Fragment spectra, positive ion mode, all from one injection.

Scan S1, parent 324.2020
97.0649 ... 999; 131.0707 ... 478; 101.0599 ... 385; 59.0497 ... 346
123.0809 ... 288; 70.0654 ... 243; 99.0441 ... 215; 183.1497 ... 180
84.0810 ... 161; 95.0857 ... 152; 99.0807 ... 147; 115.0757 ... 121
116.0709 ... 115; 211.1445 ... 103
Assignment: Ion formula C14H30NO7+; adduct and structure open. Estimated probability 0.97. tR 126 s.
Peaks:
  59.0497 = C3H7O+
  95.0857 = C7H11+
  97.0649 = C6H9O+
  99.0441 = C5H7O2+
  99.0807 = C6H11O+
  101.0599 = C5H9O2+
  115.0757 = C6H11O2+
  131.0707 = C6H11O3+

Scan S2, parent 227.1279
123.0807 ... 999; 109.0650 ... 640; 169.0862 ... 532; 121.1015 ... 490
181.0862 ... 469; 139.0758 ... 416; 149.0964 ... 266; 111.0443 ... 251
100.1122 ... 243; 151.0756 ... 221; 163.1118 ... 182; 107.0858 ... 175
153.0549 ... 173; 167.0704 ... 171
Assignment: Ion formula C12H19O4+; adduct and structure open. Estimated probability 1.00. tR 127 s.
Peaks:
  107.0858 = C8H11+
  109.0650 = C7H9O+
  111.0443 = C6H7O2+
  139.0758 = C8H11O2+ (loss of C4H8O2)
  149.0964 = C10H13O+ (loss of C2H6O3)
  151.0756 = C9H11O2+ (loss of C3H8O2)
  153.0549 = C8H9O3+ (loss of C4H10O)
  163.1118 = C11H15O+ (loss of CH2O2 + H2O)
  167.0704 = C9H11O3+ (loss of C3H8O)
  169.0862 = C9H13O3+ (loss of C3H6O)
  181.0862 = C10H13O3+ (loss of C2H6O)

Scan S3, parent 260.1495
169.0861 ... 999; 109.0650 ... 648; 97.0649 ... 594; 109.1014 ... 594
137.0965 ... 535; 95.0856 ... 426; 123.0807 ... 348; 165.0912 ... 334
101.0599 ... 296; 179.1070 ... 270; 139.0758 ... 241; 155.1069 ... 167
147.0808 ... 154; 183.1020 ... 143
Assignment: Ion formula C12H22NO5+; adduct and structure open. Estimated probability 1.00. tR 129 s.
Peaks:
  95.0856 = C7H11+
  97.0649 = C6H9O+
  101.0599 = C5H9O2+
  109.0650 = C7H9O+
  109.1014 = C8H13+
  139.0758 = C8H11O2+
  147.0808 = C10H11O+
  155.1069 = C9H15O2+
  165.0912 = C10H13O2+ (loss of C2H9NO3)
  169.0861 = C9H13O3+ (loss of C3H9NO2)
  179.1070 = C11H15O2+ (loss of CH7NO3)
  183.1020 = C10H15O3+ (loss of C2H7NO2)

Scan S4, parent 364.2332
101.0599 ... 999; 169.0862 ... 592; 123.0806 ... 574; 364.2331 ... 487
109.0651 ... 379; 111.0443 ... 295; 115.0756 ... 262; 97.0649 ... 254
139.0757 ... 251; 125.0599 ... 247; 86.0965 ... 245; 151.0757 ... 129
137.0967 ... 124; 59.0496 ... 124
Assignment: Ion formula C17H34NO7+; adduct and structure open. Estimated probability 0.98. tR 130 s.
Peaks:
  59.0496 = C3H7O+
  97.0649 = C6H9O+
  101.0599 = C5H9O2+
  109.0651 = C7H9O+
  111.0443 = C6H7O2+
  115.0756 = C6H11O2+
  125.0599 = C7H9O2+
  139.0757 = C8H11O2+
  151.0757 = C9H11O2+
  169.0862 = C9H13O3+
  364.2331 = C17H34NO7+ precursor

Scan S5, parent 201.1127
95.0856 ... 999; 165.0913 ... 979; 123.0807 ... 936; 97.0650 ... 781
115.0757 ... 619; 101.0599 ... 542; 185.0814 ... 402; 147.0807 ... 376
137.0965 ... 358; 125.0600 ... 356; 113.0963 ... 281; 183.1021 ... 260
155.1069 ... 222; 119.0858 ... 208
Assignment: Ion formula C10H17O4+; adduct and structure open. Estimated probability 0.97. tR 131 s.
Peaks:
  95.0856 = C7H11+
  97.0650 = C6H9O+
  101.0599 = C5H9O2+
  113.0963 = C7H13O+ (loss of C3H4O3)
  115.0757 = C6H11O2+ (loss of C4H6O2)
  119.0858 = C9H11+ (loss of CH6O4)
  125.0600 = C7H9O2+ (loss of C3H8O2)
  147.0807 = C10H11O+ (loss of 3 H2O)
  155.1069 = C9H15O2+ (loss of CH2O2)
  165.0913 = C10H13O2+ (loss of 2 H2O)
  183.1021 = C10H15O3+ (loss of H2O)
  185.0814 = C9H13O4+ (loss of CH4)

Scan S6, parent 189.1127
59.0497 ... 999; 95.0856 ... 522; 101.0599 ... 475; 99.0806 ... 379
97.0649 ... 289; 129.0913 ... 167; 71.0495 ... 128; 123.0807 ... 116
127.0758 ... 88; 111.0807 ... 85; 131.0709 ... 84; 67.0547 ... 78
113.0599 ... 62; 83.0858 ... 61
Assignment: Ion formula C9H17O4+; adduct and structure open. Estimated probability 0.99. tR 131 s.
Peaks:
  59.0497 = C3H7O+
  67.0547 = C5H7+
  71.0495 = C4H7O+
  83.0858 = C6H11+
  95.0856 = C7H11+ (loss of C2H6O4)
  97.0649 = C6H9O+ (loss of C3H8O3)
  99.0806 = C6H11O+ (loss of C3H6O3)
  101.0599 = C5H9O2+ (loss of C4H8O2)
  111.0807 = C7H11O+ (loss of C2H6O3)
  113.0599 = C6H9O2+ (loss of C3H8O2)
  127.0758 = C7H11O2+ (loss of C2H6O2)
  129.0913 = C7H13O2+ (loss of C2H4O2)
  131.0709 = C6H11O3+ (loss of C3H6O)

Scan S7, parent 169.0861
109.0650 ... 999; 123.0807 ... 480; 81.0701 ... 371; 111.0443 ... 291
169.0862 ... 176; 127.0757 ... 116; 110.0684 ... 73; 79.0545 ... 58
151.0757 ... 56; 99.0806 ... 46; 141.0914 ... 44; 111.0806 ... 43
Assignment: Ion formula C9H13O3+; adduct and structure open. Estimated probability 1.00. tR 133 s.
Peaks:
  79.0545 = C6H7+ (loss of C3H6O3)
  81.0701 = C6H9+ (loss of C3H4O3)
  99.0806 = C6H11O+ (loss of C3H2O2)
  109.0650 = C7H9O+ (loss of C2H4O2)
  111.0443 = C6H7O2+ (loss of C3H6O)
  111.0806 = C7H11O+ (loss of C2H2O2)
  127.0757 = C7H11O2+ (loss of C2H2O)
  141.0914 = C8H13O2+ (loss of CO)
  151.0757 = C9H11O2+ (loss of H2O)
  169.0862 = C9H13O3+ precursor

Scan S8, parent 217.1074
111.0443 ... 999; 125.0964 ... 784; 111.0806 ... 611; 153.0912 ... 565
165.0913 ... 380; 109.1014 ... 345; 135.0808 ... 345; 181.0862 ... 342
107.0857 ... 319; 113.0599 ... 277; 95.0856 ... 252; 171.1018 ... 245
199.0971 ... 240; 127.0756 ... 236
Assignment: Ion formula C10H17O5+; adduct and structure open. Estimated probability 1.00. tR 135 s.
Peaks:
  95.0856 = C7H11+
  107.0857 = C8H11+
  109.1014 = C8H13+
  111.0443 = C6H7O2+
  111.0806 = C7H11O+
  113.0599 = C6H9O2+
  125.0964 = C8H13O+ (loss of C2H4O4)
  127.0756 = C7H11O2+ (loss of C3H6O3)
  135.0808 = C9H11O+ (loss of CH6O4)
  153.0912 = C9H13O2+ (loss of CH2O2 + H2O)
  171.1018 = C9H15O3+ (loss of CH2O2)
  181.0862 = C10H13O3+ (loss of 2 H2O)
  199.0971 = C10H15O4+ (loss of H2O)

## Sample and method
Species: Mus musculus
Mass spectrometer: Q Exactive
Treatment: mono-colonized with Clostridium ramosum
Material: feces
Dataset: Mono-Colonized GF Reporter Mice
Keywords: Germ-free, Mouse
